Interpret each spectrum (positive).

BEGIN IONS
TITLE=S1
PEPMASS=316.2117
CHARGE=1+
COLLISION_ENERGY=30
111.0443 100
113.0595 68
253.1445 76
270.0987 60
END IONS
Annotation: Composition C16H30NO5+; not identified further. Estimated probability 0.90. tR 30 s.
Peak assignments: 111.0443: C6H7O2+; 113.0595: C6H9O2+

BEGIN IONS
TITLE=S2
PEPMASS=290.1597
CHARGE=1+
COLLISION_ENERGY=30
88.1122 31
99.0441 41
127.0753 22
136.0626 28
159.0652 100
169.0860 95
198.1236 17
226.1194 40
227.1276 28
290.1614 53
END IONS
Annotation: No annotation. tR 39 s.

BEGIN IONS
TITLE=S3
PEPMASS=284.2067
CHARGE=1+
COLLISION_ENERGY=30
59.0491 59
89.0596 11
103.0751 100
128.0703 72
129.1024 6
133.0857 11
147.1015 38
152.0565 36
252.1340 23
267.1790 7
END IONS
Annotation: Composition C12H30NO6+; not identified further. Class: Organooxygen compounds. Estimated probability 1.00. tR 40 s.
Peak assignments: 59.0491: C3H7O+; 89.0596: C4H9O2+; 103.0751: C5H11O2+; 133.0857: C6H13O3+; 147.1015: C7H15O3+; 267.1790: C12H27O6+

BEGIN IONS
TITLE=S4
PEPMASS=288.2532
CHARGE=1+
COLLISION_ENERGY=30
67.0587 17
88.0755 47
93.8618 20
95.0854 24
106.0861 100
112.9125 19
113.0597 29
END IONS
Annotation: Likely formula C16H33NO3 ([M+H]+, ion C16H34NO3+). Estimated probability 0.95. tR 31 s.
Peak assignments: 88.0755: C4H10NO+; 95.0854: C7H11+; 106.0861: C4H12NO2+; 113.0597: C6H9O2+
Chance of each structure for C16H33NO3 [M+H]+: 27% Lauryl diethanolamide, CCCCCCCCCCCC(=O)N(CCO)CCO; 5% N-(2-hydroxy-3-methoxypropyl)dodecanamide, CCCCCCCCCCCC(=O)NCC(O)COC; 68% not listed

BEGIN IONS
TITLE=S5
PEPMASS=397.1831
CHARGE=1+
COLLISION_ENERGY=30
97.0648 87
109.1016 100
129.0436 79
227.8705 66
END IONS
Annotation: Likely formula C18H30O8 ([M+Na]+, ion C18H30NaO8+). This ion alone may not settle the call. Estimated probability 0.91. tR 38 s.
Peak assignments: 97.0648: C6H9O+; 109.1016: C8H13+

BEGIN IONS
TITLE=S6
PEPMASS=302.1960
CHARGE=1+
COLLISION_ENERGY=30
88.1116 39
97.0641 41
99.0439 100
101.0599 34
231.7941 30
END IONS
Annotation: Composition C15H28NO5+; not identified further. Estimated probability 0.97. tR 38 s.
Peak assignments: 88.1116: C5H14N+; 97.0641: C6H9O+; 99.0439: C5H7O2+; 101.0599: C5H9O2+

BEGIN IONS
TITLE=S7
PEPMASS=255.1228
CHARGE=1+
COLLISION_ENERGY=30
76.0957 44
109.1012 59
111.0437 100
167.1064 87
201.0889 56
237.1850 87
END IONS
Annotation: Composition C13H19O5+; not identified further. This ion alone may not settle the call. Estimated probability 0.94. tR 35 s.
Peak assignments: 109.1012: C8H13+; 111.0437: C6H7O2+; 167.1064: C10H15O2+

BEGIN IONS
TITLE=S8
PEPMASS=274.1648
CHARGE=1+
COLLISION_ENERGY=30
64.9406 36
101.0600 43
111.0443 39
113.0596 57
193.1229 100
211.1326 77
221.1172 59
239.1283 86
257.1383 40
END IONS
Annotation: Likely formula C13H20O5 ([M+NH4]+, ion C13H24NO5+). Estimated probability 0.95. tR 33 s.
Peak assignments: 101.0600: C5H9O2+; 111.0443: C6H7O2+; 113.0596: C6H9O2+; 193.1229: C12H17O2+; 211.1326: C12H19O3+; 221.1172: C13H17O3+; 239.1283: C13H19O4+; 257.1383: C13H21O5+
Chance of each structure for C13H20O5 [M+NH4]+: 19% CC1CC(C)(C2OC(=O)C(C)C(O)C2C)OC1=O; 8% CC(=O)C1(C)CC2(O)CC(C)(C(C)=O)OC2(C)O1; 73% not listed

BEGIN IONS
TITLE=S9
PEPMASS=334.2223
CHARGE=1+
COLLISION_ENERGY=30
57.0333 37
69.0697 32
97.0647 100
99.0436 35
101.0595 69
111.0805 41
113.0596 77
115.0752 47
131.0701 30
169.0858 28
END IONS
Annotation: Likely formula C16H28O6 ([M+NH4]+, ion C16H32NO6+). Estimated probability 0.90. tR 34 s.
Peak assignments: 57.0333: C3H5O+; 69.0697: C5H9+; 97.0647: C6H9O+; 99.0436: C5H7O2+; 101.0595: C5H9O2+; 111.0805: C7H11O+; 113.0596: C6H9O2+; 115.0752: C6H11O2+; 131.0701: C6H11O3+; 169.0858: C9H13O3+

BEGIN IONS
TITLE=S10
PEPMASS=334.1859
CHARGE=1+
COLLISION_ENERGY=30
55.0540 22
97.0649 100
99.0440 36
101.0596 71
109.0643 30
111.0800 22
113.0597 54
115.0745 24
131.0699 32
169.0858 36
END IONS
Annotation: Composition C15H28NO7+; not identified further. Estimated probability 0.97. tR 33 s.
Peak assignments: 55.0540: C4H7+; 97.0649: C6H9O+; 99.0440: C5H7O2+; 101.0596: C5H9O2+; 109.0643: C7H9O+; 111.0800: C7H11O+; 113.0597: C6H9O2+; 115.0745: C6H11O2+; 131.0699: C6H11O3+; 169.0858: C9H13O3+

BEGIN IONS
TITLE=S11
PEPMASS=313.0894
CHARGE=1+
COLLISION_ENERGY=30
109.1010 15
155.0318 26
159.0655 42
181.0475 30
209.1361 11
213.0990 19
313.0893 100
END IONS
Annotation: Likely formula C12H18O8 ([M+Na]+, ion C12H18NaO8+). Estimated probability 0.94. tR 41 s.
Peak assignments: 109.1010: C8H13+; 155.0318: C5H8NaO4+; 159.0655: C7H11O4+; 181.0475: C7H10NaO4+; 313.0893: C12H18NaO8+ precursor
Chance of each structure for C12H18O8 [M+Na]+: 17% COC(=O)CCC(=O)OCCOC(=O)CCC(=O)OC; 11% 2-(2-acetyloxypropanoyloxy)ethyl 2-acetyloxypropanoate, CC(=O)OC(C)C(=O)OCCOC(=O)C(C)OC(C)=O; 10% 2,3-diacetyloxypropyl 2-acetyloxypropanoate, CC(=O)OCC(COC(=O)C(C)OC(C)=O)OC(C)=O; 9% 2-(3-acetyloxypropanoyloxy)ethyl 3-acetyloxypropanoate, CC(=O)OCCC(=O)OCCOC(=O)CCOC(C)=O; 53% not listed

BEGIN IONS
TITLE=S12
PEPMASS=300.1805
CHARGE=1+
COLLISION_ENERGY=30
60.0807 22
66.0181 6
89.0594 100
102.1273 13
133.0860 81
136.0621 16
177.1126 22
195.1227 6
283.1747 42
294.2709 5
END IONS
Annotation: Composition C15H26NO5+; not identified further. Estimated probability 0.99. tR 41 s.
Peak assignments: 60.0807: C3H10N+; 89.0594: C4H9O2+; 102.1273: C6H16N+; 133.0860: C6H13O3+; 177.1126: C8H17O4+; 195.1227: C8H19O5+

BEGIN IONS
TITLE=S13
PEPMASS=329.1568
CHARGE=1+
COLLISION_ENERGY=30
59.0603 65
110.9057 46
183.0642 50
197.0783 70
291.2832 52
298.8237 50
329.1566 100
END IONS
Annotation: No annotation. tR 35 s.

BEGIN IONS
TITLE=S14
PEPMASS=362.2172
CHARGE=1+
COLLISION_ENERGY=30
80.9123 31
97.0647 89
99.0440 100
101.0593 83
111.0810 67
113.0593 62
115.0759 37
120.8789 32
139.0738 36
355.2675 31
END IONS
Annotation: Composition C17H32NO7+; not identified further. Estimated probability 0.97. tR 37 s.
Peak assignments: 97.0647: C6H9O+; 99.0440: C5H7O2+; 101.0593: C5H9O2+; 111.0810: C7H11O+; 113.0593: C6H9O2+; 115.0759: C6H11O2+
Chance of each structure for C17H28O7 [M+NH4]+: 11% [6-oxo-6-(2-prop-2-enoyloxyethoxy)hexyl] 6-hydroxyhexanoate, C=CC(=O)OCCOC(=O)CCCCCOC(=O)CCCCCO; 4% C=CC(=O)OCCCOC(C1COC(C)(C)O1)C1COC(C)(C)O1; 85% not listed

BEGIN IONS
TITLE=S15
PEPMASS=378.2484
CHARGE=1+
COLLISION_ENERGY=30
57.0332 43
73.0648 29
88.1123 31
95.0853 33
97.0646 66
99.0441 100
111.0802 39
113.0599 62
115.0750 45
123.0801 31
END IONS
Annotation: Composition C18H36NO7+; not identified further. Estimated probability 0.98. tR 36 s.
Peak assignments: 57.0332: C3H5O+; 73.0648: C4H9O+; 95.0853: C7H11+; 97.0646: C6H9O+; 99.0441: C5H7O2+; 111.0802: C7H11O+; 113.0599: C6H9O2+; 115.0750: C6H11O2+; 123.0801: C8H11O+

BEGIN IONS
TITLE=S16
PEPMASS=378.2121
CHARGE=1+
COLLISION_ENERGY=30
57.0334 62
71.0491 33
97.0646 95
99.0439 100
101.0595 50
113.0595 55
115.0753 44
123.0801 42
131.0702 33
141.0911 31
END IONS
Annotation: Composition C17H32NO8+; not identified further. Estimated probability 0.91. tR 31 s.
Peak assignments: 57.0334: C3H5O+; 71.0491: C4H7O+; 97.0646: C6H9O+; 99.0439: C5H7O2+; 101.0595: C5H9O2+; 113.0595: C6H9O2+; 115.0753: C6H11O2+; 123.0801: C8H11O+; 131.0702: C6H11O3+; 141.0911: C8H13O2+

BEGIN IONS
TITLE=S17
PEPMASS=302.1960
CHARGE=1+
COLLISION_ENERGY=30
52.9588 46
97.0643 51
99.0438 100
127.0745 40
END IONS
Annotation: Composition C15H28NO5+; not identified further. Estimated probability 0.97. tR 31 s.
Peak assignments: 97.0643: C6H9O+; 99.0438: C5H7O2+; 127.0745: C7H11O2+

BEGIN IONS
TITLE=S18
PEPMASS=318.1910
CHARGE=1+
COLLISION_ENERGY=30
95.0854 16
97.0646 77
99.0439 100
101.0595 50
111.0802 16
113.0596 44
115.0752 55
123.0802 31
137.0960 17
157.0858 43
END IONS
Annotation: Composition C15H28NO6+; not identified further. Estimated probability 0.94. tR 33 s.
Peak assignments: 95.0854: C7H11+; 97.0646: C6H9O+; 99.0439: C5H7O2+; 101.0595: C5H9O2+; 111.0802: C7H11O+; 113.0596: C6H9O2+; 115.0752: C6H11O2+; 123.0802: C8H11O+; 137.0960: C9H13O+; 157.0858: C8H13O3+

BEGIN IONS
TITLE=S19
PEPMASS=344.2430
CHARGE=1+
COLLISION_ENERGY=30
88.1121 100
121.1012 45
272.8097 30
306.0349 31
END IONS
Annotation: Composition C18H34NO5+; not identified further. Estimated probability 0.91. tR 35 s.
Peak assignments: 88.1121: C5H14N+; 121.1012: C9H13+

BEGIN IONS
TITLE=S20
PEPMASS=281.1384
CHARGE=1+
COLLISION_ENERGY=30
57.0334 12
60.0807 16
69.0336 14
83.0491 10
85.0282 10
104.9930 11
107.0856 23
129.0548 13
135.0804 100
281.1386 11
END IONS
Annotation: Composition C15H21O5+; not identified further. Estimated probability 1.00. tR 41 s.
Peak assignments: 57.0334: C3H5O+; 69.0336: C4H5O+; 83.0491: C5H7O+; 85.0282: C4H5O2+; 107.0856: C8H11+; 129.0548: C6H9O3+; 135.0804: C9H11O+; 281.1386: C15H21O5+ precursor
Chance of each structure for C15H22O6 [M+H-H2O]+: 27% Cc1ccc(C2OC(CO)C(O)C(C(O)CO)O2)cc1C; 9% Cc1ccc(C2OCC(O)C(C(O)C(O)CO)O2)cc1C; 7% Cc1ccc(C2OCC(O)C(C(O)C(O)CO)O2)c(C)c1; 57% not listed

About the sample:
Acquired on: Thermo Orbitrap ID-X Tribrid
Run type: pooled QC
Method: positive mode lipidomics, C18
Sample: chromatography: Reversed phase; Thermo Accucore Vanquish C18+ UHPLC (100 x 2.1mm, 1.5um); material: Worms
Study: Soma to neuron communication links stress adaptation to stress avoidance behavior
